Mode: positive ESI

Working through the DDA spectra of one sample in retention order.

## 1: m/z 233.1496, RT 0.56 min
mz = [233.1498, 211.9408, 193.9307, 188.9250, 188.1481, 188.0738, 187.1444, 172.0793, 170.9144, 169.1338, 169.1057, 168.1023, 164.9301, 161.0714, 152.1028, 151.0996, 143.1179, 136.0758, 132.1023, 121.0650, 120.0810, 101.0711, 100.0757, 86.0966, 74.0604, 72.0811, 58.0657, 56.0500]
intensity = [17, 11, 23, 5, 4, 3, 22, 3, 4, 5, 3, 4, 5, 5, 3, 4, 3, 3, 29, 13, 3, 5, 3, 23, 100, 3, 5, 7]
label = ["precursor", "", "", "", "", "", "C9H19N2O2+ (loss of CH2O2)", "", "", "C9H17N2O+ (loss of CH2O2 + H2O)", "", "C9H14NO2+ (loss of CH7NO2)", "", "", "", "", "", "", "C6H14NO2+", "C8H9O+", "", "C4H9N2O+", "", "C5H12N+", "C3H8NO+", "", "C3H8N+", "C3H6N+"]
Result: C10H21N2O4+; most likely C10H20N2O4 as [M+H]+. No structure assigned. Class: Carboxylic acids and derivatives. (p = 0.96)

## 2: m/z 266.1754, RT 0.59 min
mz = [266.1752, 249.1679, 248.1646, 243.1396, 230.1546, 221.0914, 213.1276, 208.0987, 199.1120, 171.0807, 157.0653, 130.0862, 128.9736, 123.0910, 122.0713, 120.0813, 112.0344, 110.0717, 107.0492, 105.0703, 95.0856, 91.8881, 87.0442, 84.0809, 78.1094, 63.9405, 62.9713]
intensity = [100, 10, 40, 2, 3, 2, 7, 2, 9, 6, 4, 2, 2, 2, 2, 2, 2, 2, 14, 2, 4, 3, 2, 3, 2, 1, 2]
label = ["precursor", "", "C15H22NO2+ (loss of H2O)", "", "C15H20NO+ (loss of 2 H2O)", "", "C15H17O+ (loss of 2 H2O + NH3)", "", "C14H15O+ (loss of CH9NO2)", "C12H11O+ (loss of C3H13NO2)", "", "C6H12NO2+", "", "", "", "C8H10N+", "", "", "C7H7O+", "C8H9+", "C7H11+", "", "C4H7O2+", "C5H10N+", "", "", ""]
Result: Composition C15H24NO3+; not identified further. (p = 1.00)

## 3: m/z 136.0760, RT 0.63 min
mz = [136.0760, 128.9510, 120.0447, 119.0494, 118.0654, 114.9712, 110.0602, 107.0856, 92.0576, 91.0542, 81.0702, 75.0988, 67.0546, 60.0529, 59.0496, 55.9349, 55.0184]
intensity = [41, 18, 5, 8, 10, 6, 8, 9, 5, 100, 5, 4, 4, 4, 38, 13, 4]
label = ["precursor", "", "C7H6NO+ (loss of CH4)", "C8H7O+ (loss of NH3)", "C8H8N+ (loss of H2O)", "", "C6H8NO+ (loss of C2H2)", "", "", "C7H7+ (loss of CH3NO)", "C6H9+ (loss of C2HNO)", "", "C5H7+ (loss of C3H3NO)", "", "C3H7O+ (loss of C5H3N)", "", "C3H3O+ (loss of C5H7N)"]
Result: Composition C8H10NO+; not identified further. (p = 1.00)

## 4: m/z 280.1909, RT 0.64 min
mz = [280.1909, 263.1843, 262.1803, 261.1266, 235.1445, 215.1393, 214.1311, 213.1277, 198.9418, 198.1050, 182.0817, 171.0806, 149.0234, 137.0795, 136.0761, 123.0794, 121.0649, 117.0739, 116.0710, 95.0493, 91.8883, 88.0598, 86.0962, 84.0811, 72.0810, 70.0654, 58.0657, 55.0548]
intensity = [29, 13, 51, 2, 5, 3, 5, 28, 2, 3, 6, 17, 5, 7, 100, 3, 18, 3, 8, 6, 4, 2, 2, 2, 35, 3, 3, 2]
label = ["precursor", "", "C16H24NO2+ (loss of H2O)", "", "", "", "", "C15H17O+ (loss of CH9NO2)", "", "", "C9H12NO3+ (loss of C7H14)", "", "C8H5O3+", "", "C8H10NO+", "", "C8H9O+", "", "C5H10NO2+", "C6H7O+", "", "", "", "", "C4H10N+", "", "", ""]
Result: Composition C16H26NO3+; not identified further. (p = 0.99)

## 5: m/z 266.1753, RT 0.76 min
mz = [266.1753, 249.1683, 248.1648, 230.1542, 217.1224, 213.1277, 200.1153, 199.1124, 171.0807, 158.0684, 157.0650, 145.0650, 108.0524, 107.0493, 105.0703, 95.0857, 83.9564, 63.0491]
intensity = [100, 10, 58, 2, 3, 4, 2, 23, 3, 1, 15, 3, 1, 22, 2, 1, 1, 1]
label = ["precursor", "", "C15H22NO2+ (loss of H2O)", "", "C14H17O2+ (loss of CH7NO)", "C15H17O+ (loss of 2 H2O + NH3)", "", "C14H15O+ (loss of CH9NO2)", "C12H11O+ (loss of C3H13NO2)", "", "", "C10H9O+", "", "C7H7O+", "", "", "", ""]
Result: Composition C15H24NO3+; not identified further. (p = 1.00)

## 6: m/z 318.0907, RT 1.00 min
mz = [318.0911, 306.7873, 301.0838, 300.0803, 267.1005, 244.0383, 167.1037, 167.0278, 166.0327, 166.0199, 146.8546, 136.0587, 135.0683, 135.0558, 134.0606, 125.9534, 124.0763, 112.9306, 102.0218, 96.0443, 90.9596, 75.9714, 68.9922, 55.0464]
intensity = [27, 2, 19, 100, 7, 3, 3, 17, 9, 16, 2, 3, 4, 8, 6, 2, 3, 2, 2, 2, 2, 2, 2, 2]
label = ["precursor", "", "", "C15H14N3O2S+ (loss of H2O)", "", "", "", "C7H7N2OS+", "C8H8NOS+", "C7H6N2OS+•", "", "", "", "C7H7N2O+", "C8H8NO+", "", "", "", "", "", "", "", "", ""]
Result: C15H16N3O3S+; most likely C15H15N3O3S as [M+H]+. No structure assigned. Class: Benzimidazoles. (p = 0.84).
Possible structures for C15H15N3O3S [M+H]+ (probability): Cc1c(CSc2nc3ccc(O)cc3[nH]2)[nH]cc(CO)c1=O (in silico) (0.10); none of these (0.90)

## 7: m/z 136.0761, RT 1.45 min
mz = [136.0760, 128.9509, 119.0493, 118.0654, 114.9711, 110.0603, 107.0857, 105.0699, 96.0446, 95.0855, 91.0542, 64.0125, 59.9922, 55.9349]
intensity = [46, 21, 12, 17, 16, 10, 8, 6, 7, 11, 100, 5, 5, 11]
label = ["precursor", "", "C8H7O+ (loss of NH3)", "C8H8N+ (loss of H2O)", "", "C6H8NO+ (loss of C2H2)", "", "", "C5H6NO+ (loss of C3H4)", "", "C7H7+ (loss of CH3NO)", "", "", ""]
Result: Composition C8H10NO+; not identified further. (p = 1.00)

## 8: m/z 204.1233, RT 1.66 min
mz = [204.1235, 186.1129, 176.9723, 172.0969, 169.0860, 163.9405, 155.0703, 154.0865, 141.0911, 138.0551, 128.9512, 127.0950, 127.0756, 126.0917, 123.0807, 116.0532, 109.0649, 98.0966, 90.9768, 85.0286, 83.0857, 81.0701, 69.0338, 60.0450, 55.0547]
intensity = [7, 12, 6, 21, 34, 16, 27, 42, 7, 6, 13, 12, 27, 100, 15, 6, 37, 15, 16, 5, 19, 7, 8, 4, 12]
label = ["precursor", "C9H16NO3+ (loss of H2O)", "", "C8H14NO3+ (loss of CH4O)", "C9H13O3+ (loss of H2O + NH3)", "", "C8H11O3+ (loss of CH7NO)", "C8H12NO2+ (loss of CH6O2)", "C8H13O2+ (loss of CH5NO2)", "C7H8NO2+ (loss of C2H10O2)", "", "", "C7H11O2+ (loss of C2H7NO2)", "C7H12NO+ (loss of C2H6O3)", "C8H11O+ (loss of CH7NO3)", "", "C7H9O+ (loss of C2H9NO3)", "C6H12N+", "", "C4H5O2+", "C6H11+", "C6H9+", "C4H5O+", "", "C4H7+"]
Result: Composition C9H18NO4+; not identified further. (p = 0.99)

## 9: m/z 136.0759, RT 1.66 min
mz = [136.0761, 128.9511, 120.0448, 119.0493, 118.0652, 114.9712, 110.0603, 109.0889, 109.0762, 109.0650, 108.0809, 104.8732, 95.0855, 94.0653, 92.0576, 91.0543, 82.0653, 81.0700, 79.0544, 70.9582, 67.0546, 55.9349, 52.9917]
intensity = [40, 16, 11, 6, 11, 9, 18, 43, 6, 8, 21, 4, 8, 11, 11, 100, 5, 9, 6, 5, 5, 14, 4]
label = ["precursor", "", "C7H6NO+ (loss of CH4)", "C8H7O+ (loss of NH3)", "C8H8N+ (loss of H2O)", "", "C6H8NO+ (loss of C2H2)", "", "", "C7H9O+ (loss of HCN)", "C7H10N+ (loss of CO)", "", "", "C6H8N+ (loss of C2H2O)", "", "C7H7+ (loss of CH3NO)", "C5H8N+ (loss of C3H2O)", "C6H9+ (loss of C2HNO)", "C6H7+ (loss of C2H3NO)", "", "C5H7+ (loss of C3H3NO)", "", ""]
Result: Composition C8H10NO+; not identified further. (p = 1.00)

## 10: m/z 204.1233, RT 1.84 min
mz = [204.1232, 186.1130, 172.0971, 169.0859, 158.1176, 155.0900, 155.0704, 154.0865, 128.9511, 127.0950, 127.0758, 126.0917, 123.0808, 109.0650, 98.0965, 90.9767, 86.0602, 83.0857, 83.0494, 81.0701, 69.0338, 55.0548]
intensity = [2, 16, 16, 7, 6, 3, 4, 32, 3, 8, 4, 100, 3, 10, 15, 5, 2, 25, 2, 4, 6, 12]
label = ["precursor", "C9H16NO3+ (loss of H2O)", "C8H14NO3+ (loss of CH4O)", "C9H13O3+ (loss of H2O + NH3)", "C8H16NO2+ (loss of CH2O2)", "", "C8H11O3+ (loss of CH7NO)", "C8H12NO2+ (loss of CH6O2)", "", "", "", "C7H12NO+ (loss of C2H6O3)", "", "C7H9O+ (loss of C2H9NO3)", "C6H12N+", "", "", "C6H11+", "", "C6H9+", "C4H5O+", "C4H7+"]
Result: Composition C9H18NO4+; not identified further. (p = 0.99)

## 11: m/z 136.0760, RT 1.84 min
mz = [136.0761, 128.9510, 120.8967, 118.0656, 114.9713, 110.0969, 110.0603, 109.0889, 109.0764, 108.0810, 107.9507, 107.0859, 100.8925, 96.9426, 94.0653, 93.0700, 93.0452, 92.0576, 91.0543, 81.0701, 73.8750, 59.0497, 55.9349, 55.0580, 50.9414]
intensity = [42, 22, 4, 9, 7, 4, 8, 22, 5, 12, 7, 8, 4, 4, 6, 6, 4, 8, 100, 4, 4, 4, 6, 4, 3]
label = ["precursor", "", "", "C8H8N+ (loss of H2O)", "", "", "C6H8NO+ (loss of C2H2)", "", "", "C7H10N+ (loss of CO)", "", "", "", "", "C6H8N+ (loss of C2H2O)", "C7H9+ (loss of HNCO)", "", "", "C7H7+ (loss of CH3NO)", "C6H9+ (loss of C2HNO)", "", "", "", "", ""]
Result: Composition C8H10NO+; not identified further. (p = 0.93)

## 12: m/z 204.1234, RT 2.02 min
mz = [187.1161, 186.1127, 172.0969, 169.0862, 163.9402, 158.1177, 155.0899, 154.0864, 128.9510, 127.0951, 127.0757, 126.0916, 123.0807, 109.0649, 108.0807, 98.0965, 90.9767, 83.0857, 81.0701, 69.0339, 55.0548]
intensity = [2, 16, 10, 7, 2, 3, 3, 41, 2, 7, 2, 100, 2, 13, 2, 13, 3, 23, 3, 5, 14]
label = ["", "C9H16NO3+ (loss of H2O)", "C8H14NO3+ (loss of CH4O)", "C9H13O3+ (loss of H2O + NH3)", "", "", "", "C8H12NO2+ (loss of CH6O2)", "", "", "", "C7H12NO+ (loss of C2H6O3)", "", "C7H9O+ (loss of C2H9NO3)", "", "C6H12N+", "", "C6H11+", "", "C4H5O+", "C4H7+"]
Result: Composition C9H18NO4+; not identified further. (p = 0.99)

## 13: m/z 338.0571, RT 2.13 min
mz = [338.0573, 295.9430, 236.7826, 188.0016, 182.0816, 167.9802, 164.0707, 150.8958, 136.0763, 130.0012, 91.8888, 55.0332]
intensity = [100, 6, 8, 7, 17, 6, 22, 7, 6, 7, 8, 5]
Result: Unknown.

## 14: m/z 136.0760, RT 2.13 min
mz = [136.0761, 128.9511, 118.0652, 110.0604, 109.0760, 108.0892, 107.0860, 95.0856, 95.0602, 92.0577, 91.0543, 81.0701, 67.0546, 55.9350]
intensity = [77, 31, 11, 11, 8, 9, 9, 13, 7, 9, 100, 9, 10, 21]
label = ["precursor", "", "C8H8N+ (loss of H2O)", "C6H8NO+ (loss of C2H2)", "", "", "", "", "", "", "C7H7+ (loss of CH3NO)", "C6H9+ (loss of C2HNO)", "C5H7+ (loss of C3H3NO)", ""]
Result: Composition C8H10NO+; not identified further. (p = 1.00)

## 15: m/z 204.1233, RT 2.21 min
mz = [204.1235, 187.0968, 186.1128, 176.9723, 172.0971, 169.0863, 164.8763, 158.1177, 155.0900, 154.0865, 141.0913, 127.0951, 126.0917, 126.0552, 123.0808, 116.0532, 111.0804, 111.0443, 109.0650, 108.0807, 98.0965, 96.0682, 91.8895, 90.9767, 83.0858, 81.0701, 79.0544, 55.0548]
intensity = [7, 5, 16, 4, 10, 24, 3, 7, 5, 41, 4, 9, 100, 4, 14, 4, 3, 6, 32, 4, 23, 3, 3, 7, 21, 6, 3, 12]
label = ["precursor", "C9H15O4+ (loss of NH3)", "C9H16NO3+ (loss of H2O)", "", "C8H14NO3+ (loss of CH4O)", "C9H13O3+ (loss of H2O + NH3)", "", "C8H16NO2+ (loss of CH2O2)", "", "C8H12NO2+ (loss of CH6O2)", "", "", "C7H12NO+ (loss of C2H6O3)", "C6H8NO2+ (loss of C3H10O2)", "C8H11O+ (loss of CH7NO3)", "", "", "C6H7O2+ (loss of C3H11NO2)", "C7H9O+ (loss of C2H9NO3)", "", "C6H12N+", "", "", "", "C6H11+", "C6H9+", "", "C4H7+"]
Result: Composition C9H18NO4+; not identified further. (p = 0.99)

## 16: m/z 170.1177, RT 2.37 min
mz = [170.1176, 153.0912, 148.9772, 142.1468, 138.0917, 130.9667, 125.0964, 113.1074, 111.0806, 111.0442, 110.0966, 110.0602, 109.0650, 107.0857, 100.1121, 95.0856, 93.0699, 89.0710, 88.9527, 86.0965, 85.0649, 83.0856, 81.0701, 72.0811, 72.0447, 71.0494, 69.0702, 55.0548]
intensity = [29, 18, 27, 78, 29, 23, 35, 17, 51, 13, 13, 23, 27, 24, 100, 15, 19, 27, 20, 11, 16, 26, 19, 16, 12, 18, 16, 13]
label = ["precursor", "C9H13O2+ (loss of NH3)", "", "", "C8H12NO+ (loss of CH4O)", "", "C8H13O+ (loss of CH3NO)", "", "C7H11O+ (loss of C2H5NO)", "C6H7O2+ (loss of C3H9N)", "C7H12N+ (loss of C2H4O2)", "C6H8NO+ (loss of C3H8O)", "C7H9O+ (loss of C2H7NO)", "C8H11+ (loss of CH5NO2)", "C6H14N+ (loss of C3H2O2)", "C7H11+ (loss of C2H5NO2)", "C7H9+ (loss of C2H7NO2)", "", "", "C5H12N+ (loss of C4H4O2)", "C5H9O+ (loss of C4H7NO)", "C6H11+ (loss of C3H5NO2)", "C6H9+ (loss of C3H7NO2)", "C4H10N+ (loss of C5H6O2)", "C3H6NO+ (loss of C6H10O)", "C4H7O+ (loss of C5H9NO)", "C5H9+", "C4H7+"]
Result: Composition C9H16NO2+; not identified further. (p = 1.00)

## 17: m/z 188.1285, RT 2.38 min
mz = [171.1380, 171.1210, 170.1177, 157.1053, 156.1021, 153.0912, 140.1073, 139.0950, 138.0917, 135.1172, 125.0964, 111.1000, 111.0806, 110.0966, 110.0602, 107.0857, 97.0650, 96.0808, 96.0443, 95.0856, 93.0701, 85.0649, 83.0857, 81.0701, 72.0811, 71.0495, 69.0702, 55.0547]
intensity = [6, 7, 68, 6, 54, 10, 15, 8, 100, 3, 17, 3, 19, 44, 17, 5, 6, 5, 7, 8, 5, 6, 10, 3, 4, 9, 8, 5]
label = ["", "", "C9H16NO2+ (loss of H2O)", "", "C8H14NO2+ (loss of CH4O)", "C9H13O2+ (loss of H2O + NH3)", "C8H14NO+ (loss of CH4O2)", "", "C8H12NO+ (loss of CH6O2)", "", "C8H13O+ (loss of CH5NO2)", "", "C7H11O+ (loss of C2H7NO2)", "C7H12N+ (loss of C2H6O3)", "C6H8NO+ (loss of C3H10O2)", "C8H11+ (loss of CH7NO3)", "C6H9O+ (loss of C3H9NO2)", "C6H10N+ (loss of C3H8O3)", "C5H6NO+ (loss of C4H12O2)", "C7H11+ (loss of C2H7NO3)", "C7H9+ (loss of C2H9NO3)", "C5H9O+", "C6H11+", "", "", "C4H7O+", "C5H9+", "C4H7+"]
Result: C9H18NO3+; most likely C9H17NO3 as [M+H]+. No structure assigned. (p = 0.97)

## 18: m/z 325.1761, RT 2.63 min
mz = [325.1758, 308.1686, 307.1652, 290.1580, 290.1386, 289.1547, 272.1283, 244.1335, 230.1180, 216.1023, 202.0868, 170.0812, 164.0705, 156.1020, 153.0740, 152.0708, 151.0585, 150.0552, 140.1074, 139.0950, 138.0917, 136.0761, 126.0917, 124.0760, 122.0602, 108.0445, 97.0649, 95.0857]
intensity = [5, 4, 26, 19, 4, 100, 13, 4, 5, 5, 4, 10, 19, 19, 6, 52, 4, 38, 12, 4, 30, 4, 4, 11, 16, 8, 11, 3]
label = ["precursor", "", "C16H23N2O4+ (loss of H2O)", "", "C16H20NO4+ (loss of H2O + NH3)", "C16H21N2O3+ (loss of 2 H2O)", "C16H18NO3+ (loss of 2 H2O + NH3)", "C15H18NO2+ (loss of CH7NO3)", "C14H16NO2+ (loss of C2H9NO3)", "C13H14NO2+", "", "C8H12NO3+", "C9H10NO2+", "C8H14NO2+", "", "C8H10NO2+", "", "C8H8NO2+", "C8H14NO+", "", "C8H12NO+", "", "C7H12NO+", "C7H10NO+", "C7H8NO+", "C6H6NO+", "C6H9O+", ""]
Result: C16H25N2O5+; most likely C16H24N2O5 as [M+H]+. No structure assigned. (p = 0.75)

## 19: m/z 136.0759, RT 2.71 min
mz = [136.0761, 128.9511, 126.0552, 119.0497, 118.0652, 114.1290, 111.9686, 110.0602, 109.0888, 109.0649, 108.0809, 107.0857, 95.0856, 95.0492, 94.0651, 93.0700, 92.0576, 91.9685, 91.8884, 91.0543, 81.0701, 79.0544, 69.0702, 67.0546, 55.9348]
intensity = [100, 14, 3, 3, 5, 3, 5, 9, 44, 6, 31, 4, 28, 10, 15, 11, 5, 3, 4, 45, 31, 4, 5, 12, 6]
label = ["precursor", "", "", "C8H7O+ (loss of NH3)", "C8H8N+ (loss of H2O)", "", "", "C6H8NO+ (loss of C2H2)", "", "C7H9O+ (loss of HCN)", "C7H10N+ (loss of CO)", "", "", "C6H7O+ (loss of C2H3N)", "C6H8N+ (loss of C2H2O)", "C7H9+ (loss of HNCO)", "", "", "", "C7H7+ (loss of CH3NO)", "C6H9+ (loss of C2HNO)", "C6H7+ (loss of C2H3NO)", "C5H9+ (loss of C3HNO)", "C5H7+ (loss of C3H3NO)", ""]
Result: Composition C8H10NO+; not identified further. (p = 1.00)

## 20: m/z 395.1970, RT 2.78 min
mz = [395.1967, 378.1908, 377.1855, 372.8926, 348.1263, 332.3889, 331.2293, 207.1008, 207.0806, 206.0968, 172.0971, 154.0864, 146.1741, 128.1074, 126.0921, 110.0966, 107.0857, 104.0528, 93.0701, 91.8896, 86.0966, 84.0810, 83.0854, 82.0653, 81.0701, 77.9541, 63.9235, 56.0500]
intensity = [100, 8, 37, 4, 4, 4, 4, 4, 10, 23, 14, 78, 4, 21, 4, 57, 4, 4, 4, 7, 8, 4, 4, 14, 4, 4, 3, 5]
label = ["precursor", "", "C23H25N2O3+ (loss of H2O)", "", "", "", "", "", "C15H11O+", "C15H12N+", "C8H14NO3+", "C8H12NO2+", "", "C7H14NO+", "C7H12NO+", "C7H12N+", "C8H11+", "", "C7H9+", "", "C5H12N+", "C5H10N+", "C6H11+", "C5H8N+", "C6H9+", "", "", "C3H6N+"]
Result: C23H27N2O4+; most likely C23H26N2O4 as [M+H]+. No structure assigned. (p = 0.80).
Possible structures for C23H26N2O4 [M+H]+ (probability): O=C(OC1C[N+]2([O-])CCC1CC2)N1CC(O)c2ccccc2C1c1ccccc1 (0.05); O=C(OC1CN2CCC1CC2)N1CC(O)c2ccccc2C1(O)c1ccccc1 (in silico) (0.05); O=C(OC1CN2CCC1CC2)N1CC(O)c2ccccc2C1c1ccccc1O (in silico) (0.04); O=C(OC1CN2CCC1CC2)N1CC(O)c2ccc(O)cc2C1c1ccccc1 (in silico) (0.04); none of these (0.82)

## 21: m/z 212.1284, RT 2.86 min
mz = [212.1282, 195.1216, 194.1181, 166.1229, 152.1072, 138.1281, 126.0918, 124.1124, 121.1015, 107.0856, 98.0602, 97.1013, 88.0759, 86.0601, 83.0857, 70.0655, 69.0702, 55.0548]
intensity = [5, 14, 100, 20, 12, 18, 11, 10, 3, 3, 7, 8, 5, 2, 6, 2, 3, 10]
label = ["precursor", "", "C11H16NO2+ (loss of H2O)", "C10H16NO+ (loss of CH2O2)", "C9H14NO+ (loss of C2H4O2)", "C9H16N+ (loss of C2H2O3)", "C7H12NO+ (loss of C4H6O2)", "C8H14N+ (loss of C3H4O3)", "", "", "C5H8NO+", "C7H13+", "C4H10NO+", "", "C6H11+", "", "", "C4H7+"]
Result: C11H18NO3+; most likely C11H17NO3 as [M+H]+. No structure assigned. (p = 0.85)

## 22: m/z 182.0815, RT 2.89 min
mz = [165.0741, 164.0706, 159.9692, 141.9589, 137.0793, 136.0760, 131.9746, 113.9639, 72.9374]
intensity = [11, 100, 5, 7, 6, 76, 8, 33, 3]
label = ["", "C9H10NO2+ (loss of H2O)", "", "", "", "C8H10NO+ (loss of CH2O2)", "", "", ""]
Result: C9H12NO3+; most likely C9H11NO3 as [M+H]+. No structure assigned. (p = 0.90)
